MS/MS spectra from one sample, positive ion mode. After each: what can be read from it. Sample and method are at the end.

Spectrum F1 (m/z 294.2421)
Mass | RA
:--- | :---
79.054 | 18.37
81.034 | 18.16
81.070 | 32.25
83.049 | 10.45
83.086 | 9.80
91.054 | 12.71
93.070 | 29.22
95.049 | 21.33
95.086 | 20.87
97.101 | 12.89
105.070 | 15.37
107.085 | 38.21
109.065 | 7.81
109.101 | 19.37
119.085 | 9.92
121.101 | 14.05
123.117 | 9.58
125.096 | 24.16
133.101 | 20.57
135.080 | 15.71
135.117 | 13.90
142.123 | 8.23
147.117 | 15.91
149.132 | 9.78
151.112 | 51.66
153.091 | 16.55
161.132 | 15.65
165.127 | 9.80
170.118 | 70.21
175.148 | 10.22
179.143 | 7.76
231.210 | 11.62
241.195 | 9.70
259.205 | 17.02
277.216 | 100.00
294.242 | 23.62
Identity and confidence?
Composition C18H32NO2+; not identified further. Eluted at 11.3 min.
Peak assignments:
  m/z 294.242 C18H32NO2+ (precursor)
  m/z 277.216 C18H29O2+
  m/z 259.205 C18H27O+
  m/z 241.195 C18H25+
  m/z 231.210 C17H27+
  m/z 179.143 C12H19O+
  m/z 175.148 C13H19+
  m/z 170.118 C9H16NO2+
  m/z 165.127 C11H17O+
  m/z 161.132 C12H17+
  m/z 153.091 C9H13O2+
  m/z 151.112 C10H15O+
  m/z 149.132 C11H17+
  m/z 147.117 C11H15+
  m/z 142.123 C8H16NO+
  m/z 135.117 C10H15+
  m/z 135.080 C9H11O+
  m/z 133.101 C10H13+
  m/z 125.096 C8H13O+
  m/z 123.117 C9H15+
  m/z 121.101 C9H13+
  m/z 119.085 C9H11+
  m/z 109.101 C8H13+
  m/z 109.065 C7H9O+
  m/z 107.085 C8H11+
  m/z 105.070 C8H9+
  m/z 97.101 C7H13+
  m/z 95.086 C7H11+
  m/z 95.049 C6H7O+
  m/z 93.070 C7H9+
  m/z 91.054 C7H7+
  m/z 83.086 C6H11+
  m/z 83.049 C5H7O+
  m/z 81.070 C6H9+
  m/z 81.034 C5H5O+
  m/z 79.054 C6H7+

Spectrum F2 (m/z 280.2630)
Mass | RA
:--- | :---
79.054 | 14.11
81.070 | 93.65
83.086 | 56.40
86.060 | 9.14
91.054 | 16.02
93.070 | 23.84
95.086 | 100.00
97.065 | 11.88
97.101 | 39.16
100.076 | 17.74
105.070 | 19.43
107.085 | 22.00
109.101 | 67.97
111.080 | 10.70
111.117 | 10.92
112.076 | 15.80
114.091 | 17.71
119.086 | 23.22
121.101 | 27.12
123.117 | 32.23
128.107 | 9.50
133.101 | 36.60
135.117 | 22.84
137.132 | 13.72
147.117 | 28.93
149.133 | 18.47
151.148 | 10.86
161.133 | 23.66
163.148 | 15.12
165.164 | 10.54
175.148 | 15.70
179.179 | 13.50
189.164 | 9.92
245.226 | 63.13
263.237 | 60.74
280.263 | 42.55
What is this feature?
Composition C18H34NO+; not identified further. Likely class: Fatty Acyls. Eluted at 11.3 min.
Peak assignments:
  m/z 280.263 C18H34NO+ (precursor)
  m/z 263.237 C18H31O+
  m/z 245.226 C18H29+
  m/z 179.179 C13H23+
  m/z 165.164 C12H21+
  m/z 163.148 C12H19+
  m/z 151.148 C11H19+
  m/z 149.133 C11H17+
  m/z 147.117 C11H15+
  m/z 137.132 C10H17+
  m/z 135.117 C10H15+
  m/z 133.101 C10H13+
  m/z 128.107 C7H14NO+
  m/z 123.117 C9H15+
  m/z 121.101 C9H13+
  m/z 119.086 C9H11+
  m/z 114.091 C6H12NO+
  m/z 112.076 C6H10NO+
  m/z 111.117 C8H15+
  m/z 111.080 C7H11O+
  m/z 109.101 C8H13+
  m/z 107.085 C8H11+
  m/z 105.070 C8H9+
  m/z 100.076 C5H10NO+
  m/z 97.101 C7H13+
  m/z 97.065 C6H9O+
  m/z 95.086 C7H11+
  m/z 93.070 C7H9+
  m/z 91.054 C7H7+
  m/z 86.060 C4H8NO+
  m/z 83.086 C6H11+
  m/z 81.070 C6H9+
  m/z 79.054 C6H7+

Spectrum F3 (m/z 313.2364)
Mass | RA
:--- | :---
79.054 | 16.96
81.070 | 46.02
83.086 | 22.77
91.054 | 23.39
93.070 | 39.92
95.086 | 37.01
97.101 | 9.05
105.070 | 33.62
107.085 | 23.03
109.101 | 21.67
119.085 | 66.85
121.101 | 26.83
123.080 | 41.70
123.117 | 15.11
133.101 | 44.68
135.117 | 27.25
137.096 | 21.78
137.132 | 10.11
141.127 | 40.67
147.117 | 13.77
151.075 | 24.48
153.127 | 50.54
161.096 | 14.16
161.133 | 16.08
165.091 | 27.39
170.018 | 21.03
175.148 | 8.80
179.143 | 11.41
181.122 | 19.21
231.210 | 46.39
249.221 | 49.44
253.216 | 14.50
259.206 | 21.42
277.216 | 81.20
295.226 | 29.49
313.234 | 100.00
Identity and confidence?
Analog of Nephromopsic acid (CCCCCCCCCCCCCC1OC(=O)C(C)C1C(=O)O); mass difference -14.0157, -CH2. Likely C18H32O4, observed as [M+H]+. Treat the relationship as a lead only. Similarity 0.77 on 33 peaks. Eluted at 11.4 min.
Peak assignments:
  m/z 313.234 C18H33O4+ (precursor)
  m/z 295.226 C18H31O3+
  m/z 277.216 C18H29O2+
  m/z 259.206 C18H27O+
  m/z 249.221 C17H29O+
  m/z 231.210 C17H27+
  m/z 165.091 C10H13O2+
  m/z 161.133 C12H17+
  m/z 161.096 C11H13O+
  m/z 151.075 C9H11O2+
  m/z 147.117 C11H15+
  m/z 137.132 C10H17+
  m/z 137.096 C9H13O+
  m/z 135.117 C10H15+
  m/z 133.101 C10H13+
  m/z 123.117 C9H15+
  m/z 123.080 C8H11O+
  m/z 121.101 C9H13+
  m/z 119.085 C9H11+
  m/z 109.101 C8H13+
  m/z 107.085 C8H11+
  m/z 105.070 C8H9+
  m/z 97.101 C7H13+
  m/z 95.086 C7H11+
  m/z 93.070 C7H9+
  m/z 91.054 C7H7+
  m/z 83.086 C6H11+
  m/z 81.070 C6H9+
  m/z 79.054 C6H7+

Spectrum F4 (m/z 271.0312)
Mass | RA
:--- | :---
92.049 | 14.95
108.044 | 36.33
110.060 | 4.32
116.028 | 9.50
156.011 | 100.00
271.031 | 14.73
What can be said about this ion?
[M+H]+ of sulfamethizole (C9H10N4O2S2); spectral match. Cc1nnc(NS(=O)(=O)c2ccc(N)cc2)s1. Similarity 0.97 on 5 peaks. Eluted at 11.3 min.
Peak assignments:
  m/z 271.031 C9H11N4O2S2+ (precursor)
  m/z 156.011 C6H6NO2S+ from *S(=O)(=O)c1ccc(N)cc1
  m/z 116.028 C3H6N3S+
  m/z 110.060 C6H8NO+
  m/z 108.044 C6H6NO+
  m/z 92.049 C6H6N+ from *c1ccc(N)cc1

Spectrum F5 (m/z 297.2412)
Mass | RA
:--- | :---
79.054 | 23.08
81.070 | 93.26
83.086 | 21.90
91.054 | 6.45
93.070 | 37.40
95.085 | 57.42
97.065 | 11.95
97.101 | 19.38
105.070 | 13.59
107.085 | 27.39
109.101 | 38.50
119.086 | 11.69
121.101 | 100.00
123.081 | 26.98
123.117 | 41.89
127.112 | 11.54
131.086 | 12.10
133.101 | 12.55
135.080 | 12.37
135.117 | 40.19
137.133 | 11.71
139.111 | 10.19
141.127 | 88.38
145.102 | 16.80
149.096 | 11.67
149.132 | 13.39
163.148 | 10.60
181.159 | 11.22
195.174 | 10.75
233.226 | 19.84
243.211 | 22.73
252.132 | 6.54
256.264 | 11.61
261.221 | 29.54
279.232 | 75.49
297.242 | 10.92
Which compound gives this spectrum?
Composition C18H33O3+; not identified further. Eluted at 11.1 min.
Peak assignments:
  m/z 297.242 C18H33O3+ (precursor)
  m/z 279.232 C18H31O2+
  m/z 261.221 C18H29O+
  m/z 243.211 C18H27+
  m/z 233.226 C17H29+
  m/z 195.174 C13H23O+
  m/z 181.159 C12H21O+
  m/z 163.148 C12H19+
  m/z 149.132 C11H17+
  m/z 149.096 C10H13O+
  m/z 145.102 C11H13+
  m/z 141.127 C9H17O+
  m/z 139.111 C9H15O+
  m/z 137.133 C10H17+
  m/z 135.117 C10H15+
  m/z 135.080 C9H11O+
  m/z 133.101 C10H13+
  m/z 131.086 C10H11+
  m/z 127.112 C8H15O+
  m/z 123.117 C9H15+
  m/z 123.081 C8H11O+
  m/z 121.101 C9H13+
  m/z 119.086 C9H11+
  m/z 109.101 C8H13+
  m/z 107.085 C8H11+
  m/z 105.070 C8H9+
  m/z 97.101 C7H13+
  m/z 97.065 C6H9O+
  m/z 95.085 C7H11+
  m/z 93.070 C7H9+
  m/z 91.054 C7H7+
  m/z 83.086 C6H11+
  m/z 81.070 C6H9+
  m/z 79.054 C6H7+

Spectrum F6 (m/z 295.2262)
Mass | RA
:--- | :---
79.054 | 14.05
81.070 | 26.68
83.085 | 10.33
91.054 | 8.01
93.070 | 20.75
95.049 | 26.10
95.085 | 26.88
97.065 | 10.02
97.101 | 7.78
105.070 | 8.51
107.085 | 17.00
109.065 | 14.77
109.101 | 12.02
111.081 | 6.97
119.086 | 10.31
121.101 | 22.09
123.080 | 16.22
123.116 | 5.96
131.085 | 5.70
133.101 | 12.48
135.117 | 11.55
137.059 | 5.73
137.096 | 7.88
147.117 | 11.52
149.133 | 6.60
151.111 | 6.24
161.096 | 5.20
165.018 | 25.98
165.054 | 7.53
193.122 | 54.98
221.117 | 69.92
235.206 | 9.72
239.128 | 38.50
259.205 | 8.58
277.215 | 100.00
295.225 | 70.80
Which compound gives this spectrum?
Composition C18H31O3+; not identified further. Eluted at 11.0 min.
Peak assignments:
  m/z 295.225 C18H31O3+ (precursor)
  m/z 277.215 C18H29O2+
  m/z 259.205 C18H27O+
  m/z 235.206 C16H27O+
  m/z 193.122 C12H17O2+
  m/z 161.096 C11H13O+
  m/z 151.111 C10H15O+
  m/z 149.133 C11H17+
  m/z 147.117 C11H15+
  m/z 137.096 C9H13O+
  m/z 137.059 C8H9O2+
  m/z 135.117 C10H15+
  m/z 133.101 C10H13+
  m/z 131.085 C10H11+
  m/z 123.116 C9H15+
  m/z 123.080 C8H11O+
  m/z 121.101 C9H13+
  m/z 119.086 C9H11+
  m/z 111.081 C7H11O+
  m/z 109.101 C8H13+
  m/z 109.065 C7H9O+
  m/z 107.085 C8H11+
  m/z 105.070 C8H9+
  m/z 97.101 C7H13+
  m/z 97.065 C6H9O+
  m/z 95.085 C7H11+
  m/z 95.049 C6H7O+
  m/z 93.070 C7H9+
  m/z 91.054 C7H7+
  m/z 83.085 C6H11+
  m/z 81.070 C6H9+
  m/z 79.054 C6H7+

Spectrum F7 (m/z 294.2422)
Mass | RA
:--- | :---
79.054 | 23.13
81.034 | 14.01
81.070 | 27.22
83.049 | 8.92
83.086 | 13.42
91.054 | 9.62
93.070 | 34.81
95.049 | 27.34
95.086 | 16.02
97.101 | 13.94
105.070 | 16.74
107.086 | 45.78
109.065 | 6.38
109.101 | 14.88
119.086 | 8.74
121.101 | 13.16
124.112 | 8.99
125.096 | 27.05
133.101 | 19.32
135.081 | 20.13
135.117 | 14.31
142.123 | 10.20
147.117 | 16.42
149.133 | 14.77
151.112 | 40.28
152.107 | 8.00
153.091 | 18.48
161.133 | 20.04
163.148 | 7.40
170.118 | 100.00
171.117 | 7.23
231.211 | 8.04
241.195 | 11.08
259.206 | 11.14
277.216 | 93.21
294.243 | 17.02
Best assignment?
Composition C18H32NO2+; not identified further. Eluted at 11.4 min.
Peak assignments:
  m/z 294.243 C18H32NO2+ (precursor)
  m/z 277.216 C18H29O2+
  m/z 259.206 C18H27O+
  m/z 241.195 C18H25+
  m/z 231.211 C17H27+
  m/z 170.118 C9H16NO2+
  m/z 163.148 C12H19+
  m/z 161.133 C12H17+
  m/z 153.091 C9H13O2+
  m/z 152.107 C9H14NO+
  m/z 151.112 C10H15O+
  m/z 149.133 C11H17+
  m/z 147.117 C11H15+
  m/z 142.123 C8H16NO+
  m/z 135.117 C10H15+
  m/z 135.081 C9H11O+
  m/z 133.101 C10H13+
  m/z 125.096 C8H13O+
  m/z 124.112 C8H14N+
  m/z 121.101 C9H13+
  m/z 119.086 C9H11+
  m/z 109.101 C8H13+
  m/z 109.065 C7H9O+
  m/z 107.086 C8H11+
  m/z 105.070 C8H9+
  m/z 97.101 C7H13+
  m/z 95.086 C7H11+
  m/z 95.049 C6H7O+
  m/z 93.070 C7H9+
  m/z 91.054 C7H7+
  m/z 83.086 C6H11+
  m/z 83.049 C5H7O+
  m/z 81.070 C6H9+
  m/z 81.034 C5H5O+
  m/z 79.054 C6H7+

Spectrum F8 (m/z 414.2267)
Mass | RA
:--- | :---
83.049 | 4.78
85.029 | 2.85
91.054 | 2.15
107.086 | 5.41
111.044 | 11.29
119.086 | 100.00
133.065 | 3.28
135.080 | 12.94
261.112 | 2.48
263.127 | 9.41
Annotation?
Composition C24H32NO5+; not identified further. Eluted at 11.5 min.
Peak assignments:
  m/z 263.127 C15H19O4+
  m/z 135.080 C9H11O+
  m/z 119.086 C9H11+
  m/z 111.044 C6H7O2+
  m/z 107.086 C8H11+
  m/z 83.049 C5H7O+

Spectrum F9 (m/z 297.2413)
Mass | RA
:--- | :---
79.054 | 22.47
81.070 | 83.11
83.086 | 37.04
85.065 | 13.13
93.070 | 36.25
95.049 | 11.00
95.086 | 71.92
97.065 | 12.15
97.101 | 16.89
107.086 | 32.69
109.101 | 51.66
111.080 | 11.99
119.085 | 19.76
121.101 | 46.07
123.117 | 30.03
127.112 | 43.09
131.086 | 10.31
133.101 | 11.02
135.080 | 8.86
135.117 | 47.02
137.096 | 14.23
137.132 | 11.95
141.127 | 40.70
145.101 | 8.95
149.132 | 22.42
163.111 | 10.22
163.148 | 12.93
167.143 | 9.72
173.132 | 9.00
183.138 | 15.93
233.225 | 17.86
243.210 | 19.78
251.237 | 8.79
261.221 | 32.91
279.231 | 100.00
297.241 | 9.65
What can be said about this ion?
Composition C18H33O3+; not identified further. Eluted at 10.9 min.
Peak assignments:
  m/z 297.241 C18H33O3+ (precursor)
  m/z 279.231 C18H31O2+
  m/z 261.221 C18H29O+
  m/z 251.237 C17H31O+
  m/z 243.210 C18H27+
  m/z 183.138 C11H19O2+
  m/z 167.143 C11H19O+
  m/z 163.148 C12H19+
  m/z 163.111 C11H15O+
  m/z 149.132 C11H17+
  m/z 145.101 C11H13+
  m/z 141.127 C9H17O+
  m/z 137.132 C10H17+
  m/z 137.096 C9H13O+
  m/z 135.117 C10H15+
  m/z 135.080 C9H11O+
  m/z 133.101 C10H13+
  m/z 131.086 C10H11+
  m/z 127.112 C8H15O+
  m/z 123.117 C9H15+
  m/z 121.101 C9H13+
  m/z 119.085 C9H11+
  m/z 111.080 C7H11O+
  m/z 109.101 C8H13+
  m/z 107.086 C8H11+
  m/z 97.101 C7H13+
  m/z 97.065 C6H9O+
  m/z 95.086 C7H11+
  m/z 95.049 C6H7O+
  m/z 93.070 C7H9+
  m/z 85.065 C5H9O+
  m/z 83.086 C6H11+
  m/z 81.070 C6H9+
  m/z 79.054 C6H7+

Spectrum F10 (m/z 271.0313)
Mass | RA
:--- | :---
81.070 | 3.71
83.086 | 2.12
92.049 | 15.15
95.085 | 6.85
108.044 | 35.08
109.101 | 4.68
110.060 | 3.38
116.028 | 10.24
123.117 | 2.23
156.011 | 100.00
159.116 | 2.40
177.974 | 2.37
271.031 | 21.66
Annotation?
Neutral formula C9H10N4O2S2 ([M+H]+); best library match sulfamethizole, SMILES Cc1nnc(NS(=O)(=O)c2ccc(N)cc2)s1. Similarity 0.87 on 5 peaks. Eluted at 11.2 min.
Peak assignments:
  m/z 271.031 C9H11N4O2S2+ (precursor)
  m/z 156.011 C6H6NO2S+ from *S(=O)(=O)c1ccc(N)cc1
  m/z 116.028 C3H6N3S+
  m/z 110.060 C6H8NO+
  m/z 108.044 C6H6NO+
  m/z 92.049 C6H6N+ from *c1ccc(N)cc1

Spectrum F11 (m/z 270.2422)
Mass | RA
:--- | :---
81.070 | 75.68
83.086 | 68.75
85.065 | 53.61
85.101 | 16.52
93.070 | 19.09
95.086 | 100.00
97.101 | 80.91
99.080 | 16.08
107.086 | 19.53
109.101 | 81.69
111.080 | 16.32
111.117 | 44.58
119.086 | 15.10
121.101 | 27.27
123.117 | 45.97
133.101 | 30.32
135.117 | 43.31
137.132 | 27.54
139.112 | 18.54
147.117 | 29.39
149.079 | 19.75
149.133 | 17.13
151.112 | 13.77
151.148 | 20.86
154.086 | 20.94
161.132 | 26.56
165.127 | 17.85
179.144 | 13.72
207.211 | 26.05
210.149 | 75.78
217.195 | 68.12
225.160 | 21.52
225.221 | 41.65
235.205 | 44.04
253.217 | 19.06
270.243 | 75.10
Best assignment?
Composition C16H32NO2+; not identified further. Eluted at 11.0 min.
Peak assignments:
  m/z 270.243 C16H32NO2+ (precursor)
  m/z 253.217 C16H29O2+
  m/z 235.205 C16H27O+
  m/z 225.221 C15H29O+
  m/z 217.195 C16H25+
  m/z 207.211 C15H27+
  m/z 151.148 C11H19+
  m/z 147.117 C11H15+
  m/z 139.112 C9H15O+
  m/z 137.132 C10H17+
  m/z 135.117 C10H15+
  m/z 133.101 C10H13+
  m/z 123.117 C9H15+
  m/z 121.101 C9H13+
  m/z 119.086 C9H11+
  m/z 111.117 C8H15+
  m/z 111.080 C7H11O+
  m/z 109.101 C8H13+
  m/z 107.086 C8H11+
  m/z 99.080 C6H11O+
  m/z 97.101 C7H13+
  m/z 95.086 C7H11+
  m/z 93.070 C7H9+
  m/z 85.101 C6H13+
  m/z 85.065 C5H9O+
  m/z 83.086 C6H11+
  m/z 81.070 C6H9+

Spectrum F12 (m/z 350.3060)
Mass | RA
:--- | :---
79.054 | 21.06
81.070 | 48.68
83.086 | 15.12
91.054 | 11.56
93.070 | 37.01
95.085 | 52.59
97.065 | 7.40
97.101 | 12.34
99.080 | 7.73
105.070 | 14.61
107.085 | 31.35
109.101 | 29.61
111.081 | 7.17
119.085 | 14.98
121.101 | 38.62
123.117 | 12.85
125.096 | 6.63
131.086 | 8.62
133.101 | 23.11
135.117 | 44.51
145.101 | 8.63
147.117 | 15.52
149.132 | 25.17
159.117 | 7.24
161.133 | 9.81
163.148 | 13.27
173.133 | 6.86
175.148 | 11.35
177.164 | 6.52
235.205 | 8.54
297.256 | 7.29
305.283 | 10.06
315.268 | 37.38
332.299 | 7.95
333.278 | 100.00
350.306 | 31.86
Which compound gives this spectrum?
Composition C22H40NO2+; not identified further. Eluted at 11.3 min.
Peak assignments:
  m/z 350.306 C22H40NO2+ (precursor)
  m/z 333.278 C22H37O2+
  m/z 315.268 C22H35O+
  m/z 305.283 C21H37O+
  m/z 297.256 C22H33+
  m/z 235.205 C16H27O+
  m/z 177.164 C13H21+
  m/z 175.148 C13H19+
  m/z 173.133 C13H17+
  m/z 163.148 C12H19+
  m/z 161.133 C12H17+
  m/z 159.117 C12H15+
  m/z 149.132 C11H17+
  m/z 147.117 C11H15+
  m/z 145.101 C11H13+
  m/z 135.117 C10H15+
  m/z 133.101 C10H13+
  m/z 131.086 C10H11+
  m/z 125.096 C8H13O+
  m/z 123.117 C9H15+
  m/z 121.101 C9H13+
  m/z 119.085 C9H11+
  m/z 111.081 C7H11O+
  m/z 109.101 C8H13+
  m/z 107.085 C8H11+
  m/z 105.070 C8H9+
  m/z 99.080 C6H11O+
  m/z 97.101 C7H13+
  m/z 97.065 C6H9O+
  m/z 95.085 C7H11+
  m/z 93.070 C7H9+
  m/z 91.054 C7H7+
  m/z 83.086 C6H11+
  m/z 81.070 C6H9+
  m/z 79.054 C6H7+

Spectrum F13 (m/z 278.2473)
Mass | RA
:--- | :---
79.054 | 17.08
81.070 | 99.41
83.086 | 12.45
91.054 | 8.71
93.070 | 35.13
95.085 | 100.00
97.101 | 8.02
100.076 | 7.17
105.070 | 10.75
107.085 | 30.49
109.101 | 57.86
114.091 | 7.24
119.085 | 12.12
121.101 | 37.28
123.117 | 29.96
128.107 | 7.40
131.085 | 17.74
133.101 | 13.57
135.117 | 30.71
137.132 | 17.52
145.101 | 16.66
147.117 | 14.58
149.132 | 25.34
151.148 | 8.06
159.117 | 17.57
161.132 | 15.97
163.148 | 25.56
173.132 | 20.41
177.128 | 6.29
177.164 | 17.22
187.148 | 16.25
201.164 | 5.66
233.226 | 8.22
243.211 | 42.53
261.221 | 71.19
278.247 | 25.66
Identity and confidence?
Composition C18H32NO+; not identified further. Eluted at 11.0 min.
Peak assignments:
  m/z 278.247 C18H32NO+ (precursor)
  m/z 261.221 C18H29O+
  m/z 243.211 C18H27+
  m/z 233.226 C17H29+
  m/z 201.164 C15H21+
  m/z 177.164 C13H21+
  m/z 177.128 C12H17O+
  m/z 163.148 C12H19+
  m/z 161.132 C12H17+
  m/z 151.148 C11H19+
  m/z 149.132 C11H17+
  m/z 147.117 C11H15+
  m/z 145.101 C11H13+
  m/z 137.132 C10H17+
  m/z 135.117 C10H15+
  m/z 133.101 C10H13+
  m/z 131.085 C10H11+
  m/z 128.107 C7H14NO+
  m/z 123.117 C9H15+
  m/z 121.101 C9H13+
  m/z 119.085 C9H11+
  m/z 114.091 C6H12NO+
  m/z 109.101 C8H13+
  m/z 107.085 C8H11+
  m/z 105.070 C8H9+
  m/z 100.076 C5H10NO+
  m/z 97.101 C7H13+
  m/z 95.085 C7H11+
  m/z 93.070 C7H9+
  m/z 91.054 C7H7+
  m/z 83.086 C6H11+
  m/z 81.070 C6H9+
  m/z 79.054 C6H7+

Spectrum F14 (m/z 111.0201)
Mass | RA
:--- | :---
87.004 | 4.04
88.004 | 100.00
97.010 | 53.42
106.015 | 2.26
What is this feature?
Unassigned. Eluted at 11.1 min.

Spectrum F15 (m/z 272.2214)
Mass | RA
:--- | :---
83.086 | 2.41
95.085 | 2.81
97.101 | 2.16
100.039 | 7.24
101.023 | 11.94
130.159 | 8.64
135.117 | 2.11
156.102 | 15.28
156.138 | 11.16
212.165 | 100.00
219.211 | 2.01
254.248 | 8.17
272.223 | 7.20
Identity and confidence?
Likely formula C15H29NO3 ([M+H]+, ion C15H30NO3+). Likely class: Fatty Acyls. Eluted at 11.2 min.
Peak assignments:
  m/z 272.223 C15H30NO3+ (precursor)
  m/z 212.165 C12H22NO2+
  m/z 156.138 C9H18NO+
  m/z 156.102 C8H14NO2+
  m/z 130.159 C8H20N+
  m/z 101.023 C4H5O3+
  m/z 100.039 C4H6NO2+

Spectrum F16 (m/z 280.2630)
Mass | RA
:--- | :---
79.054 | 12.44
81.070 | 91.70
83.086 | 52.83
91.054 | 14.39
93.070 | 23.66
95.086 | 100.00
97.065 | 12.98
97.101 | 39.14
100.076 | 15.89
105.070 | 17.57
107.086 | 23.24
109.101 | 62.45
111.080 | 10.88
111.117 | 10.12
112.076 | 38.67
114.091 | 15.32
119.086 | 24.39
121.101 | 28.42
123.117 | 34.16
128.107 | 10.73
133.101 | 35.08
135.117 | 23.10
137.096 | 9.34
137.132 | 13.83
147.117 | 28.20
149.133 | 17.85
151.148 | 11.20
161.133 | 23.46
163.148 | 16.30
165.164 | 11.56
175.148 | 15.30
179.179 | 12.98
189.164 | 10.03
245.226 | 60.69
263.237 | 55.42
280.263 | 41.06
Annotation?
Composition C18H34NO+; not identified further. Possibly formed in the source. Eluted at 11.5 min.
Peak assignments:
  m/z 280.263 C18H34NO+ (precursor)
  m/z 263.237 C18H31O+
  m/z 245.226 C18H29+
  m/z 179.179 C13H23+
  m/z 165.164 C12H21+
  m/z 163.148 C12H19+
  m/z 151.148 C11H19+
  m/z 149.133 C11H17+
  m/z 147.117 C11H15+
  m/z 137.132 C10H17+
  m/z 137.096 C9H13O+
  m/z 135.117 C10H15+
  m/z 133.101 C10H13+
  m/z 128.107 C7H14NO+
  m/z 123.117 C9H15+
  m/z 121.101 C9H13+
  m/z 119.086 C9H11+
  m/z 114.091 C6H12NO+
  m/z 112.076 C6H10NO+
  m/z 111.117 C8H15+
  m/z 111.080 C7H11O+
  m/z 109.101 C8H13+
  m/z 107.086 C8H11+
  m/z 105.070 C8H9+
  m/z 100.076 C5H10NO+
  m/z 97.101 C7H13+
  m/z 97.065 C6H9O+
  m/z 95.086 C7H11+
  m/z 93.070 C7H9+
  m/z 91.054 C7H7+
  m/z 83.086 C6H11+
  m/z 81.070 C6H9+
  m/z 79.054 C6H7+

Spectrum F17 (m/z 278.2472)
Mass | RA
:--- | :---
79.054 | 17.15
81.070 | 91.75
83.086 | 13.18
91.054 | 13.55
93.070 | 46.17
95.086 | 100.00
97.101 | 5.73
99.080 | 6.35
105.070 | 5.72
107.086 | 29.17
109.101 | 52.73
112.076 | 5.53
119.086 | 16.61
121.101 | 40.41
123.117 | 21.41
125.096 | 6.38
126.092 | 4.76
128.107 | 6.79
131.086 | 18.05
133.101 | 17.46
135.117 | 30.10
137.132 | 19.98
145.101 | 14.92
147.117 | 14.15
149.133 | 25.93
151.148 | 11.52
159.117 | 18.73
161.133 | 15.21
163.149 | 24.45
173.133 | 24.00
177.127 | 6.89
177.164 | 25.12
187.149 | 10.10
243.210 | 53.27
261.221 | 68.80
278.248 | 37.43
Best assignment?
Composition C18H32NO+; not identified further. Eluted at 11.1 min.
Peak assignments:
  m/z 278.248 C18H32NO+ (precursor)
  m/z 261.221 C18H29O+
  m/z 243.210 C18H27+
  m/z 177.164 C13H21+
  m/z 177.127 C12H17O+
  m/z 163.149 C12H19+
  m/z 161.133 C12H17+
  m/z 151.148 C11H19+
  m/z 149.133 C11H17+
  m/z 147.117 C11H15+
  m/z 145.101 C11H13+
  m/z 137.132 C10H17+
  m/z 135.117 C10H15+
  m/z 133.101 C10H13+
  m/z 131.086 C10H11+
  m/z 128.107 C7H14NO+
  m/z 126.092 C7H12NO+
  m/z 125.096 C8H13O+
  m/z 123.117 C9H15+
  m/z 121.101 C9H13+
  m/z 119.086 C9H11+
  m/z 112.076 C6H10NO+
  m/z 109.101 C8H13+
  m/z 107.086 C8H11+
  m/z 105.070 C8H9+
  m/z 99.080 C6H11O+
  m/z 97.101 C7H13+
  m/z 95.086 C7H11+
  m/z 93.070 C7H9+
  m/z 91.054 C7H7+
  m/z 83.086 C6H11+
  m/z 81.070 C6H9+
  m/z 79.054 C6H7+

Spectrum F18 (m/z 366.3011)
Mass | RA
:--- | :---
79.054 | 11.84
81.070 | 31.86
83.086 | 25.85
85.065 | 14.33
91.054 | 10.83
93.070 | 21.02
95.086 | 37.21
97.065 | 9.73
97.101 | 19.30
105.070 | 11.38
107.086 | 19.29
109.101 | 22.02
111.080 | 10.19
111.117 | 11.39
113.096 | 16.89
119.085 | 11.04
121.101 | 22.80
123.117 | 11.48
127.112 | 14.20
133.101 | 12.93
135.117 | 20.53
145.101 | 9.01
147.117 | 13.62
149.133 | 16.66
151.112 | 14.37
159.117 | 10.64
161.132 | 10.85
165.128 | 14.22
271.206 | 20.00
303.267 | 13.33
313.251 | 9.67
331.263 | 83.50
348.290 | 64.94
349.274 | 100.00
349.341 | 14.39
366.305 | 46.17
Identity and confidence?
Composition C22H40NO3+; not identified further. Eluted at 11.4 min.
Peak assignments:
  m/z 349.274 C22H37O3+
  m/z 348.290 C22H38NO2+
  m/z 331.263 C22H35O2+
  m/z 313.251 C22H33O+
  m/z 303.267 C21H35O+
  m/z 271.206 C19H27O+
  m/z 165.128 C11H17O+
  m/z 161.132 C12H17+
  m/z 159.117 C12H15+
  m/z 151.112 C10H15O+
  m/z 149.133 C11H17+
  m/z 147.117 C11H15+
  m/z 145.101 C11H13+
  m/z 135.117 C10H15+
  m/z 133.101 C10H13+
  m/z 127.112 C8H15O+
  m/z 123.117 C9H15+
  m/z 121.101 C9H13+
  m/z 119.085 C9H11+
  m/z 113.096 C7H13O+
  m/z 111.117 C8H15+
  m/z 111.080 C7H11O+
  m/z 109.101 C8H13+
  m/z 107.086 C8H11+
  m/z 105.070 C8H9+
  m/z 97.101 C7H13+
  m/z 97.065 C6H9O+
  m/z 95.086 C7H11+
  m/z 93.070 C7H9+
  m/z 91.054 C7H7+
  m/z 85.065 C5H9O+
  m/z 83.086 C6H11+
  m/z 81.070 C6H9+
  m/z 79.054 C6H7+
